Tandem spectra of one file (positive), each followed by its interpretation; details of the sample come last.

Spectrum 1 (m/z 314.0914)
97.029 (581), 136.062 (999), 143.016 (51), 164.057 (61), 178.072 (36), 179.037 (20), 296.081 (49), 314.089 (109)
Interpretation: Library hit: 5'-Deoxy-5'-(methylsulfinyl)adenosine; C11H15N5O4S; [M+H]+; CS(=O)CC1OC(n2cnc3c(N)ncnc32)C(O)C1O. Class: Nucleosides, nucleotides, and analogues / 5'-deoxyribonucleosides. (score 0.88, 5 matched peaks). Retention 1.3 min.
Peaks:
m/z 97.029 C5H5O2+
m/z 136.062 C5H6N5+ protonated adenine
m/z 143.016 C6H7O2S+
m/z 164.057 C6H6N5O+
m/z 178.072 C7H8N5O+
m/z 314.089 C11H16N5O4S+ precursor

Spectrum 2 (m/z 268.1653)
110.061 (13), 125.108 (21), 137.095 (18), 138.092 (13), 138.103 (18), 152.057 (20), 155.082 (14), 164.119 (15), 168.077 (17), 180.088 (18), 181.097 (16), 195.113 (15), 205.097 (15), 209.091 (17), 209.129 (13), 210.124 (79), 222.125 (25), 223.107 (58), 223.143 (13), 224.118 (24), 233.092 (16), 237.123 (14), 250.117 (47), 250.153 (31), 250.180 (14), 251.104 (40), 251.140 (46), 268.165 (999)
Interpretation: Ion formula C13H22N3O3+; adduct and structure open. Confidence 0.96. Retention 2.2 min.
Peaks:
m/z 110.061 C6H8NO+
m/z 125.108 C7H13N2+
m/z 137.095 C7H11N3+•
m/z 138.092 C8H12NO+
m/z 138.103 C7H12N3+
m/z 155.082 C7H11N2O2+
m/z 164.119 C9H14N3+
m/z 168.077 C7H10N3O2+
m/z 181.097 C9H13N2O2+
m/z 195.113 C10H15N2O2+
m/z 205.097 C11H13N2O2+
m/z 209.129 C11H17N2O2+
m/z 210.124 C10H16N3O2+
m/z 222.125 C11H16N3O2+
m/z 251.140 C13H19N2O3+
m/z 268.165 C13H22N3O3+ precursor

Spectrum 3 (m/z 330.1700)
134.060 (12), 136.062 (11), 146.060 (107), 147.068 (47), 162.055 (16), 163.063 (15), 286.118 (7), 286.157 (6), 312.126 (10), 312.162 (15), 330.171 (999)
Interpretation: Ion formula C19H24NO4+; adduct and structure open. Confidence 0.98. Retention 2.3 min.
Peaks:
m/z 134.060 C8H8NO+
m/z 146.060 C9H8NO+
m/z 147.068 C9H9NO+•
m/z 162.055 C9H8NO2+
m/z 163.063 C9H9NO2+•
m/z 330.171 C19H24NO4+ precursor

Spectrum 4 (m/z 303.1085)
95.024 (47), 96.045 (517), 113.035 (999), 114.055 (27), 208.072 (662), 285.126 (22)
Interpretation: Ion C14H15N4O4+; neutral C14H14N4O4, RDBE 10; structure open. Retention 2.3 min.
Peaks:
m/z 95.024 C4H3N2O+
m/z 96.045 C5H6NO+
m/z 113.035 C4H5N2O2+
m/z 208.072 C9H10N3O3+

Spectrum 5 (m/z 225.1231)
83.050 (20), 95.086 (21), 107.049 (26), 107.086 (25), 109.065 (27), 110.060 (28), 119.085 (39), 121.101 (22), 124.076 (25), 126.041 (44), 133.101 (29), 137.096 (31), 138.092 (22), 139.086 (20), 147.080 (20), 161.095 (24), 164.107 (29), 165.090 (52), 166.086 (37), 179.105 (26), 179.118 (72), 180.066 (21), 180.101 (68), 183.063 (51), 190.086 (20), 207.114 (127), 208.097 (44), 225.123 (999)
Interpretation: Ion formula C11H17N2O3+; adduct and structure open. Confidence 0.99. Retention 2.4 min.
Peaks:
m/z 83.050 C5H7O+
m/z 95.086 C7H11+
m/z 107.049 C7H7O+
m/z 107.086 C8H11+
m/z 109.065 C7H9O+
m/z 110.060 C6H8NO+
m/z 119.085 C9H11+
m/z 121.101 C9H13+
m/z 124.076 C7H10NO+
m/z 133.101 C10H13+
m/z 137.096 C9H13O+
m/z 138.092 C8H12NO+
m/z 139.086 C7H11N2O+
m/z 147.080 C10H11O+
m/z 164.107 C10H14NO+
m/z 166.086 C9H12NO2+
m/z 179.118 C10H15N2O+
m/z 180.066 C9H10NO3+
m/z 190.086 C11H12NO2+
m/z 207.114 C11H15N2O2+
m/z 208.097 C11H14NO3+
m/z 225.123 C11H17N2O3+ precursor

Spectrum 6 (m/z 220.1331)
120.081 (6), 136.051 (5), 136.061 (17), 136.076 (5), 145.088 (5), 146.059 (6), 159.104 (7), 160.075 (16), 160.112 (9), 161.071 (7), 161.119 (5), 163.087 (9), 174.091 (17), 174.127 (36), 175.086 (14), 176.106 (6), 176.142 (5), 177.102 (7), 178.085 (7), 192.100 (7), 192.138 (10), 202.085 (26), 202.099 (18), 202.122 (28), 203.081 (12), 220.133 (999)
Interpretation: Ion formula C13H18NO2+; adduct and structure open. Confidence 0.99. Retention 2.5 min.
Possible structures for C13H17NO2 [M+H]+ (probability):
alminoprofen, C=C(C)CNc1ccc(C(C)C(=O)O)cc1 (0.25)
Pethidinic acid, CN1CCC(C(=O)O)(c2ccccc2)CC1 (0.10)
Dihydrosecurinine, O=C1CC2=CCC3CC2(O1)C1CCCCN31 (0.04)
not listed (0.61)
Peaks:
m/z 120.081 C8H10N+
m/z 136.051 C8H8O2+•
m/z 136.076 C8H10NO+
m/z 145.088 C10H11N+•
m/z 146.059 C9H8NO+
m/z 159.104 C11H13N+•
m/z 160.075 C10H10NO+
m/z 160.112 C11H14N+
m/z 174.091 C11H12NO+
m/z 174.127 C12H16N+
m/z 192.138 C12H18NO+
m/z 202.099 C13H14O2+•
m/z 202.122 C13H16NO+
m/z 220.133 C13H18NO2+ precursor

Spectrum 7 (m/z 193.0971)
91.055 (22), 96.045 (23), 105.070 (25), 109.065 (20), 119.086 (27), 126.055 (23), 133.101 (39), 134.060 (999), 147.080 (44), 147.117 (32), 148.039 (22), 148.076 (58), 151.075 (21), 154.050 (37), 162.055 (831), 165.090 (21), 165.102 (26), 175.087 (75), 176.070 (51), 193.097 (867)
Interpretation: Ion C10H13N2O2+, likely [M+H]+ of C10H12N2O2; structure open. Confidence 0.73. Retention 2.6 min.
Peaks:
m/z 134.060 C8H8NO+
m/z 148.076 C9H10NO+
m/z 162.055 C9H8NO2+
m/z 175.087 C10H11N2O+
m/z 176.070 C10H10NO2+
m/z 193.097 C10H13N2O2+ precursor

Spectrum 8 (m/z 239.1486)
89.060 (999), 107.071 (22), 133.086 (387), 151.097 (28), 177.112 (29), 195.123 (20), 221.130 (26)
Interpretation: Ion formula C10H23O6+; adduct and structure open. Class: Organooxygen compounds. Possibly formed in the source. Confidence 1.00. Retention 2.7 min.
Peaks:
m/z 89.060 C4H9O2+
m/z 133.086 C6H13O3+

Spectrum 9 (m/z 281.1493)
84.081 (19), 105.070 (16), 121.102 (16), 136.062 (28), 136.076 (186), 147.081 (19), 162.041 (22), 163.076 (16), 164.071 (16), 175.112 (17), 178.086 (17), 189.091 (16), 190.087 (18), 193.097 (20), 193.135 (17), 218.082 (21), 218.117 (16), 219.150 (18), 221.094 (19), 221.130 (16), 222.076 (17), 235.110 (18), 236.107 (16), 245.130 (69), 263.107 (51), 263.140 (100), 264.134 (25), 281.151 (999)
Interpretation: Ion C14H21N2O4+, likely [M+H]+ of C14H20N2O4; structure open. Confidence 0.81. Retention 2.8 min.
Peaks:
m/z 84.081 C5H10N+
m/z 105.070 C8H9+
m/z 121.102 C9H13+
m/z 136.076 C8H10NO+
m/z 147.081 C10H11O+
m/z 163.076 C10H11O2+
m/z 164.071 C9H10NO2+
m/z 175.112 C12H15O+
m/z 178.086 C10H12NO2+
m/z 189.091 C12H13O2+
m/z 190.087 C11H12NO2+
m/z 193.097 C10H13N2O2+
m/z 218.082 C12H12NO3+
m/z 218.117 C13H16NO2+
m/z 219.150 C13H19N2O+
m/z 245.130 C14H17N2O2+
m/z 263.140 C14H19N2O3+
m/z 281.151 C14H21N2O4+ precursor

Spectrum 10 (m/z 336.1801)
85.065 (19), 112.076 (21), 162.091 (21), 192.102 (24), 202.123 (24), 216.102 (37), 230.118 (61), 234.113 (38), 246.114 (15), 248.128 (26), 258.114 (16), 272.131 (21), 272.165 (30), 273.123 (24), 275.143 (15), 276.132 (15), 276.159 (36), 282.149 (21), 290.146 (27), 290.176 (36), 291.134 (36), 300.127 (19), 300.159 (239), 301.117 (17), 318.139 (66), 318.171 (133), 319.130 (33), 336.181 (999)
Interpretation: Ion C18H26NO5+, likely [M+H]+ of C18H25NO5; structure open. Confidence 0.82. Retention 2.8 min.
Peaks:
m/z 85.065 C5H9O+
m/z 112.076 C6H10NO+
m/z 162.091 C10H12NO+
m/z 192.102 C11H14NO2+
m/z 202.123 C13H16NO+
m/z 216.102 C13H14NO2+
m/z 230.118 C14H16NO2+
m/z 234.113 C13H16NO3+
m/z 248.128 C14H18NO3+
m/z 258.114 C15H16NO3+
m/z 272.165 C17H22NO2+
m/z 276.159 C16H22NO3+
m/z 282.149 C18H20NO2+
m/z 290.176 C17H24NO3+
m/z 300.159 C18H22NO3+
m/z 318.171 C18H24NO4+
m/z 336.181 C18H26NO5+ precursor

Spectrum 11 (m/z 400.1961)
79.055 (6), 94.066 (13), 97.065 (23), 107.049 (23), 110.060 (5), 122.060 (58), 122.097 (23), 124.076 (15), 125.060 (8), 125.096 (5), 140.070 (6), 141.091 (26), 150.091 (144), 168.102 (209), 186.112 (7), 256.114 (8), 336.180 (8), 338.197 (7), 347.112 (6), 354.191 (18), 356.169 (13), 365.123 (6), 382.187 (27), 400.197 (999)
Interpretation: Level 2: Onetine | C19H29NO8 | [M+H]+ | OC1(C(C)O)CC(C)C(C)(O)C(=O)OCC2=CCN(C)CCC(OC1=O)C2=O. (Macrolides and analogues). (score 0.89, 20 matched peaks). Retention 2.8 min.
Peaks:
m/z 79.055 C6H7+
m/z 94.066 C6H8N+
m/z 97.065 C6H9O+
m/z 107.049 C7H7O+
m/z 110.060 C6H8NO+
m/z 122.060 C7H8NO+
m/z 122.097 C8H12N+
m/z 124.076 C7H10NO+
m/z 125.060 C7H9O2+
m/z 125.096 C8H13O+
m/z 140.070 C7H10NO2+
m/z 141.091 C8H13O2+
m/z 150.091 C9H12NO+
m/z 168.102 C9H14NO2+
m/z 186.112 C9H16NO3+
m/z 336.180 C18H26NO5+
m/z 338.197 C18H28NO5+
m/z 354.191 C18H28NO6+
m/z 382.187 C19H28NO7+
m/z 400.197 C19H30NO8+ precursor

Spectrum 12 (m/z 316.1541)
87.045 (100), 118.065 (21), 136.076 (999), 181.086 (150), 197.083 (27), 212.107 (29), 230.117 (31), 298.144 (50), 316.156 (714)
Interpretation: Ion formula C18H22NO4+; adduct and structure open. Confidence 1.00. Retention 2.9 min.
Peaks:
m/z 87.045 C4H7O2+
m/z 136.076 C8H10NO+
m/z 181.086 C10H13O3+
m/z 298.144 C18H20NO3+
m/z 316.156 C18H22NO4+ precursor

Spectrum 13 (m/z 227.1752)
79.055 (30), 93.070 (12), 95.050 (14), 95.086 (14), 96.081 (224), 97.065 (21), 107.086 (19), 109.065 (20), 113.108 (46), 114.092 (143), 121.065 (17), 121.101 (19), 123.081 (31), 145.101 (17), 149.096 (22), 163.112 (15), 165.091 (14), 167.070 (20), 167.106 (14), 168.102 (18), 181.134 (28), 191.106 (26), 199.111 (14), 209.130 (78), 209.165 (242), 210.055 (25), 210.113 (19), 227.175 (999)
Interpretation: Ion formula C12H23N2O2+; adduct and structure open. Confidence 1.00. Retention 2.9 min.
Peaks:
m/z 79.055 C6H7+
m/z 93.070 C7H9+
m/z 95.050 C6H7O+
m/z 95.086 C7H11+
m/z 96.081 C6H10N+
m/z 97.065 C6H9O+
m/z 107.086 C8H11+
m/z 109.065 C7H9O+
m/z 113.108 C6H13N2+
m/z 114.092 C6H12NO+
m/z 121.065 C8H9O+
m/z 121.101 C9H13+
m/z 123.081 C8H11O+
m/z 145.101 C11H13+
m/z 149.096 C10H13O+
m/z 163.112 C11H15O+
m/z 168.102 C9H14NO2+
m/z 181.134 C10H17N2O+
m/z 209.165 C12H21N2O+
m/z 227.175 C12H23N2O2+ precursor

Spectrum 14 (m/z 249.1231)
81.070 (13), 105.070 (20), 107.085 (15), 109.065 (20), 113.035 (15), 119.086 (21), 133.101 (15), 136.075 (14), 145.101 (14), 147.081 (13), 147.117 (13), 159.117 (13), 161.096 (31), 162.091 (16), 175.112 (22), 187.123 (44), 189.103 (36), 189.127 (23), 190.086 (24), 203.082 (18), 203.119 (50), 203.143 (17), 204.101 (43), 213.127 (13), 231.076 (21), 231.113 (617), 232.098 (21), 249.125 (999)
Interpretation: Ion formula C13H17N2O3+; adduct and structure open. Confidence 1.00. Retention 2.9 min.
Possible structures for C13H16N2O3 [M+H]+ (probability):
CC1=C(N2CC2)C(=O)C(CCO)=C(N2CC2)C1=O (0.07)
Cc1c(CO)c2c(n1C)C(=O)C=C(N(C)C)C2=O (0.07)
not listed (0.86)
Peaks:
m/z 161.096 C11H13O+
m/z 187.123 C12H15N2+
m/z 189.103 C11H13N2O+
m/z 231.113 C13H15N2O2+
m/z 249.125 C13H17N2O3+ precursor

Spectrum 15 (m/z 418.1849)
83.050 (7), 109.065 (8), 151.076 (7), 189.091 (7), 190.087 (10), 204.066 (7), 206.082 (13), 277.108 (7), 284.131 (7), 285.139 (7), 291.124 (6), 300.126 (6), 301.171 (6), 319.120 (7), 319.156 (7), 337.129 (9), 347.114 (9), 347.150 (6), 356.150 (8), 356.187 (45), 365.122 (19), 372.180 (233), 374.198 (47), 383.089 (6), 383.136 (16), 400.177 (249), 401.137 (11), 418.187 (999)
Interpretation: Ion C22H28NO7+, likely [M+H]+ of C22H27NO7; structure open. Confidence 0.77. Retention 3.2 min.
Peaks:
m/z 190.087 C11H12NO2+
m/z 206.082 C11H12NO3+
m/z 356.187 C21H26NO4+
m/z 372.180 C21H26NO5+
m/z 374.198 C21H28NO5+
m/z 400.177 C22H26NO6+
m/z 418.187 C22H28NO7+ precursor

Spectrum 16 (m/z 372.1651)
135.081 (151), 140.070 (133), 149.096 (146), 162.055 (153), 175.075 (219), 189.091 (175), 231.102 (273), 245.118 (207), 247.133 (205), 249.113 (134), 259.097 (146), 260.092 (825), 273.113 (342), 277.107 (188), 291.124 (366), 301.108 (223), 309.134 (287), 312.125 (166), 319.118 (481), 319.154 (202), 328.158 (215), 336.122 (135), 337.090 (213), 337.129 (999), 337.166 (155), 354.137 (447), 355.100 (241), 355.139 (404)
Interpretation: Ion formula C17H26NO8+; adduct and structure open. Confidence 1.00. Retention 3.2 min.
Peaks:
m/z 149.096 C10H13O+
m/z 162.055 C9H8NO2+
m/z 175.075 C11H11O2+
m/z 189.091 C12H13O2+
m/z 231.102 C14H15O3+
m/z 245.118 C15H17O3+
m/z 247.133 C15H19O3+
m/z 249.113 C14H17O4+
m/z 259.097 C15H15O4+
m/z 260.092 C14H14NO4+
m/z 273.113 C16H17O4+
m/z 277.107 C15H17O5+
m/z 291.124 C16H19O5+
m/z 301.108 C17H17O5+
m/z 309.134 C16H21O6+
m/z 319.118 C17H19O6+
m/z 336.122 C17H20O7+•
m/z 337.129 C17H21O7+
m/z 355.139 C17H23O8+

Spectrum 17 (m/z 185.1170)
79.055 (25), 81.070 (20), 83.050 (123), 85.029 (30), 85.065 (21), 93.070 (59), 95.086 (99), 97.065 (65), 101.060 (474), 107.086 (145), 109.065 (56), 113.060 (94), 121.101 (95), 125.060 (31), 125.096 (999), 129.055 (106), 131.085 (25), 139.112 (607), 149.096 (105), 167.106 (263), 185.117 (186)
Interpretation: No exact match. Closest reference: 3-hydroxy-4-decenoic acid, CCCCCC=CC(O)CC(=O)O ([M+H-H2O]+ 169.1223), shifted by +15.9949 (+O). That gives C10H17O3+. Treat the relationship as a lead only. Retention 3.2 min.
Peaks:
m/z 79.055 C6H7+
m/z 81.070 C6H9+
m/z 83.050 C5H7O+
m/z 85.029 C4H5O2+
m/z 85.065 C5H9O+
m/z 93.070 C7H9+
m/z 95.086 C7H11+
m/z 97.065 C6H9O+
m/z 101.060 C5H9O2+
m/z 107.086 C8H11+
m/z 109.065 C7H9O+
m/z 113.060 C6H9O2+
m/z 125.060 C7H9O2+
m/z 125.096 C8H13O+
m/z 129.055 C6H9O3+
m/z 131.085 C10H11+
m/z 139.112 C9H15O+
m/z 149.096 C10H13O+
m/z 167.106 C10H15O2+
m/z 185.117 C10H17O3+ precursor

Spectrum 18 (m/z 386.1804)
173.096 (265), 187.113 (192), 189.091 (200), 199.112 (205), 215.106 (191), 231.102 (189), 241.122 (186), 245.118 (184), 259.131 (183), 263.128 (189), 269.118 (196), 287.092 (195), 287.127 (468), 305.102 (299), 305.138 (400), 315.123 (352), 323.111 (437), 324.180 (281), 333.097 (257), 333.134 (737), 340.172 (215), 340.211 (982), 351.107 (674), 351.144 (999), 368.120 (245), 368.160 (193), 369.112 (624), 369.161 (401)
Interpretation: Ion C18H28NO8+, likely [M+NH4]+ of C18H24O8; structure open. Confidence 0.96. Retention 3.3 min.
Peaks:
m/z 173.096 C12H13O+
m/z 187.113 C13H15O+
m/z 189.091 C12H13O2+
m/z 199.112 C14H15O+
m/z 245.118 C15H17O3+
m/z 263.128 C15H19O4+
m/z 269.118 C17H17O3+
m/z 287.092 C16H15O5+
m/z 287.127 C17H19O4+
m/z 305.102 C16H17O6+
m/z 305.138 C17H21O5+
m/z 315.123 C18H19O5+
m/z 333.134 C18H21O6+
m/z 351.144 C18H23O7+

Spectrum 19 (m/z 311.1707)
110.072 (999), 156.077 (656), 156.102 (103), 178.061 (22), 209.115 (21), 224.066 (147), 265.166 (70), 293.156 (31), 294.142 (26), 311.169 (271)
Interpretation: Level 3: related to the [M+H]+ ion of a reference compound, CCC(=O)NC(Cc1c[nH]cn1)C(=O)O, with +C5H9NO (+99.0684 Da). That gives C14H22N4O4 ([M+H]+). Treat the relationship as a lead only. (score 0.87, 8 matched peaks). Retention 3.4 min.
Peaks:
m/z 110.072 C5H8N3+
m/z 156.077 C6H10N3O2+
m/z 156.102 C8H14NO2+
m/z 265.166 C13H21N4O2+
m/z 311.169 C14H23N4O4+ precursor

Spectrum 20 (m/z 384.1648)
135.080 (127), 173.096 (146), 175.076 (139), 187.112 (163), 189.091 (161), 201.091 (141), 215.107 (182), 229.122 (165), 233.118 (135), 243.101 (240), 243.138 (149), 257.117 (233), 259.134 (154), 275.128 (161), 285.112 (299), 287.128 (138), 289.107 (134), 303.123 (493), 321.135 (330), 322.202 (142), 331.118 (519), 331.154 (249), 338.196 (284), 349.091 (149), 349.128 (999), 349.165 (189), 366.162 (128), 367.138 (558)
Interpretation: Ion C18H26NO8+, likely [M+NH4]+ of C18H22O8; structure open. Confidence 0.94. Retention 3.4 min.
Peaks:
m/z 173.096 C12H13O+
m/z 175.076 C11H11O2+
m/z 187.112 C13H15O+
m/z 189.091 C12H13O2+
m/z 201.091 C13H13O2+
m/z 215.107 C14H15O2+
m/z 229.122 C15H17O2+
m/z 233.118 C14H17O3+
m/z 243.101 C15H15O3+
m/z 243.138 C16H19O2+
m/z 257.117 C16H17O3+
m/z 259.134 C16H19O3+
m/z 275.128 C16H19O4+
m/z 285.112 C17H17O4+
m/z 287.128 C17H19O4+
m/z 289.107 C16H17O5+
m/z 303.123 C17H19O5+
m/z 321.135 C17H21O6+
m/z 331.118 C18H19O6+
m/z 349.128 C18H21O7+

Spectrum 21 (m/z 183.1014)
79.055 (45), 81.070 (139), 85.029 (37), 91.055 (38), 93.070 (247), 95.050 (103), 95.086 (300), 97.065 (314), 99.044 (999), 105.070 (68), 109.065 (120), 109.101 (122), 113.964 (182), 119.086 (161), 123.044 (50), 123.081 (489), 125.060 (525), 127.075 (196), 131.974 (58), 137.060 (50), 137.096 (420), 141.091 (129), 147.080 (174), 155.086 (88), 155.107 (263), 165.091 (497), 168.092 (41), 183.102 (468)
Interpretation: Ion formula C10H15O3+; adduct and structure open. Confidence 1.00. Retention 3.4 min.
Peaks:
m/z 79.055 C6H7+
m/z 81.070 C6H9+
m/z 93.070 C7H9+
m/z 95.050 C6H7O+
m/z 95.086 C7H11+
m/z 97.065 C6H9O+
m/z 99.044 C5H7O2+
m/z 105.070 C8H9+
m/z 109.065 C7H9O+
m/z 109.101 C8H13+
m/z 119.086 C9H11+
m/z 123.044 C7H7O2+
m/z 123.081 C8H11O+
m/z 125.060 C7H9O2+
m/z 127.075 C7H11O2+
m/z 137.060 C8H9O2+
m/z 137.096 C9H13O+
m/z 141.091 C8H13O2+
m/z 147.080 C10H11O+
m/z 155.107 C9H15O2+
m/z 165.091 C10H13O2+
m/z 183.102 C10H15O3+ precursor

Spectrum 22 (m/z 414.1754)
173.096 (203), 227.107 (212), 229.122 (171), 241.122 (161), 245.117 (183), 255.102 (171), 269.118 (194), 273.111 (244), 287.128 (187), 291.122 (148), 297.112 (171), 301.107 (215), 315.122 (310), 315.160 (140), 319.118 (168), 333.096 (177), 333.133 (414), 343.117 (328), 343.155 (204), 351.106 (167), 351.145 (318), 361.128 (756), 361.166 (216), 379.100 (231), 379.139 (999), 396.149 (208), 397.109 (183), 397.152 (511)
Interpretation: Ion C19H28NO9+, likely [M+NH4]+ of C19H24O9; structure open. Confidence 0.97. Retention 3.5 min.
Peaks:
m/z 173.096 C12H13O+
m/z 227.107 C15H15O2+
m/z 229.122 C15H17O2+
m/z 241.122 C16H17O2+
m/z 245.117 C15H17O3+
m/z 255.102 C16H15O3+
m/z 269.118 C17H17O3+
m/z 287.128 C17H19O4+
m/z 319.118 C17H19O6+
m/z 333.133 C18H21O6+
m/z 351.145 C18H23O7+
m/z 361.128 C19H21O7+
m/z 379.139 C19H23O8+

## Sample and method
Source given for the study: environmental samples
Mass spectrometer: Q Exactive
Preparation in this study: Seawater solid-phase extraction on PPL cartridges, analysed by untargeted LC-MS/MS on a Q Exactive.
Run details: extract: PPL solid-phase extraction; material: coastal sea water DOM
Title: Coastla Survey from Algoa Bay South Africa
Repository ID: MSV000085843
